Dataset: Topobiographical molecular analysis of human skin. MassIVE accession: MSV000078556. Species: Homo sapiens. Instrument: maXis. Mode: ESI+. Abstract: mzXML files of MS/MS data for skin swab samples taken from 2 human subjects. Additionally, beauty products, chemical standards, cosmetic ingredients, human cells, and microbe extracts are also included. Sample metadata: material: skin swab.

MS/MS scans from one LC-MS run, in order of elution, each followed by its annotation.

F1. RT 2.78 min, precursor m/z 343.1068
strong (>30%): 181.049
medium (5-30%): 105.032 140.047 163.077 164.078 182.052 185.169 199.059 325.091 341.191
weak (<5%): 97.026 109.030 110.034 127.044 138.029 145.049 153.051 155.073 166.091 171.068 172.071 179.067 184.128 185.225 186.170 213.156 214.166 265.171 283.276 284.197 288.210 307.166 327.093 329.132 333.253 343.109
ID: Composition C15H19O9+; not identified further. (p = 1.00).
Peak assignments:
  325.091 C15H17O8+ (loss of H2O)
  199.059 C9H11O5+
  181.049 C9H9O4+
  145.049 C6H9O4+
  105.032 C7H5O+

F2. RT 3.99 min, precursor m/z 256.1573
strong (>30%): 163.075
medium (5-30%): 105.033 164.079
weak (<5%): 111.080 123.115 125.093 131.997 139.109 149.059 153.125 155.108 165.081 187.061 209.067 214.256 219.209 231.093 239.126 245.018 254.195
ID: Likely formula C13H18O4 ([M+NH4]+, ion C13H22NO4+). Likely class: Benzene and substituted derivatives. (p = 0.92).
Possible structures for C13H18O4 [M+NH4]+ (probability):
  1-(2-hydroxypropoxy)propan-2-yl benzoate, CC(O)COCC(C)OC(=O)c1ccccc1: 0.28
  1-(1-hydroxypropan-2-yloxy)propan-2-yl benzoate, CC(CO)OCC(C)OC(=O)c1ccccc1: 0.09
  2-(2-hydroxypropoxy)propyl benzoate, CC(O)COC(C)COC(=O)c1ccccc1: 0.07
  2-(1-hydroxypropan-2-yloxy)propyl benzoate, CC(CO)OC(C)COC(=O)c1ccccc1: 0.03
  not listed: 0.53
Peak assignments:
  239.126 C13H19O4+ (loss of NH3)
  163.075 C10H11O2+ (loss of C3H11NO2)
  105.033 C7H5O+

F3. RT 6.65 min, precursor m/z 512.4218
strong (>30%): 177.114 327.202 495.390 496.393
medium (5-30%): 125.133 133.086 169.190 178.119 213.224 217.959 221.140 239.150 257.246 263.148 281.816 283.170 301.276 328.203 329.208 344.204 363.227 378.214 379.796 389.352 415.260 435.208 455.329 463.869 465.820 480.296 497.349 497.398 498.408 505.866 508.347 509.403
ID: Composition C26H58NO8+; not identified further. Likely class: Organooxygen compounds. (p = 0.93).
Peak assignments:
  495.390 C26H55O8+ (loss of NH3)
  327.202 C14H31O8+
  263.148 C12H23O6+
  257.246 C16H33O2+
  239.150 C10H23O6+
  133.086 C6H13O3+
  125.133 C9H17+

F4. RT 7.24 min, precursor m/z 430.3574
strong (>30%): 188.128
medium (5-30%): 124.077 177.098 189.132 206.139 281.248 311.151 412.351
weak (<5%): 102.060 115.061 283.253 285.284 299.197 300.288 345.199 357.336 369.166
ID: Likely formula C24H47NO5 ([M+H]+, ion C24H48NO5+). Likely class: Fatty Acyls. (p = 0.93).
Peak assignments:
  357.336 C22H45O3+ (loss of C2H3NO2)
  281.248 C18H33O2+
  206.139 C9H20NO4+
  188.128 C9H18NO3+
  124.077 C7H10NO+
